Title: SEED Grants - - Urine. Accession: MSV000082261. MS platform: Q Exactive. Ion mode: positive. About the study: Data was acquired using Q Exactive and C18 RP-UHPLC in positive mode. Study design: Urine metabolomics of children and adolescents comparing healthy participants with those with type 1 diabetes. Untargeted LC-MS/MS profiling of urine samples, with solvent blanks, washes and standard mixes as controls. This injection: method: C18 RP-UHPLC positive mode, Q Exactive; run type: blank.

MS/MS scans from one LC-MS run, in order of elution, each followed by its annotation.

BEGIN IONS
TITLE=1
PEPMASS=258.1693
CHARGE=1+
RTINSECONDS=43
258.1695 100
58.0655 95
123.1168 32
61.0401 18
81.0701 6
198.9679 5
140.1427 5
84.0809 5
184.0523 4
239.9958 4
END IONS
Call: C13H24NO4+; most likely C13H23NO4 as [M+H]+. No structure assigned.
Chance of each structure for C13H23NO4 [M+H]+: 4-oxo-4-(2,2,6,6-tetramethylpiperidin-4-yl)oxybutanoic acid, CC1(C)CC(OC(=O)CCC(=O)O)CC(C)(C)N1 (39%); COC(=O)CC(=O)OC1CC(C)(C)NC(C)(C)C1 (7%); something else (54%)
Assigned peaks: 58.0655 C3H8N+; 81.0701 C6H9+; 84.0809 C5H10N+; 123.1168 C9H15+; 140.1427 C9H18N+; 258.1695 C13H24NO4+ (precursor)

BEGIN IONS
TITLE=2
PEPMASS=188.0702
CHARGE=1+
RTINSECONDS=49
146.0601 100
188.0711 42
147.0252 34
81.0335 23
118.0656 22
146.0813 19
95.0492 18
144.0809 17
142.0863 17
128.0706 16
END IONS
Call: Ion formula C11H10NO2+; adduct and structure open.
Assigned peaks: 81.0335 C5H5O+; 95.0492 C6H7O+ (C5H3NO lost); 118.0656 C8H8N+ (C3H2O2 lost); 144.0809 C10H10N+ (CO2 lost); 146.0601 C9H8NO+ (C2H2O lost); 188.0711 C11H10NO2+ (precursor)

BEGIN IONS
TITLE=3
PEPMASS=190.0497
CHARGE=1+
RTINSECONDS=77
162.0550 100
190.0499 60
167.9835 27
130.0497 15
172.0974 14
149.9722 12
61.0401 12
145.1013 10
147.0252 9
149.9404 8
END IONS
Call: C10H8NO3+; most likely C10H7NO3 as [M+H]+. No structure assigned.
Chance of each structure for C10H7NO3 [M+H]+: Kynurenic acid, O=C(O)c1cc(=O)c2ccccc2[nH]1 (34%); (8-hydroxyquinolin-2-yl) formate, O=COc1ccc2cccc(O)c2n1 (10%); 4-acetyl-1,3-benzoxazole-2-carbaldehyde, CC(=O)c1cccc2oc(C=O)nc12 (6%); something else (50%)
Assigned peaks: 162.0550 C9H8NO2+ (CO lost); 190.0499 C10H8NO3+ (precursor)

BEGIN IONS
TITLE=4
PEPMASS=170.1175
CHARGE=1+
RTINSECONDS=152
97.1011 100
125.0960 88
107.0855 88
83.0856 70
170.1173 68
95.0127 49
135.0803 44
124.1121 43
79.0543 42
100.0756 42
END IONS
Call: Ion formula C9H16NO2+; adduct and structure open.
Assigned peaks: 79.0543 C6H7+ (C3H9NO2 lost); 83.0856 C6H11+ (C3H5NO2 lost); 97.1011 C7H13+ (C2H3NO2 lost); 100.0756 C5H10NO+ (C4H6O lost); 107.0855 C8H11+ (CH5NO2 lost); 124.1121 C8H14N+ (CH2O2 lost); 125.0960 C8H13O+ (CH3NO lost); 135.0803 C9H11O+ (H2O + NH3 lost); 170.1173 C9H16NO2+ (precursor)

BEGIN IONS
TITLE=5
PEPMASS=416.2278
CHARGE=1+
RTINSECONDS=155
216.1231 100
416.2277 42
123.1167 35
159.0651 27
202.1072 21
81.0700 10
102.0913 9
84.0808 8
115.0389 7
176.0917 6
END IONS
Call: C20H34NO8+; most likely C20H33NO8 as [M+H]+. No structure assigned.
Assigned peaks: 81.0700 C6H9+; 84.0808 C5H10N+; 102.0913 C5H12NO+; 115.0389 C5H7O3+; 123.1167 C9H15+; 159.0651 C7H11O4+; 176.0917 C7H14NO4+; 202.1072 C9H16NO4+; 216.1231 C10H18NO4+; 416.2277 C20H34NO8+ (precursor)
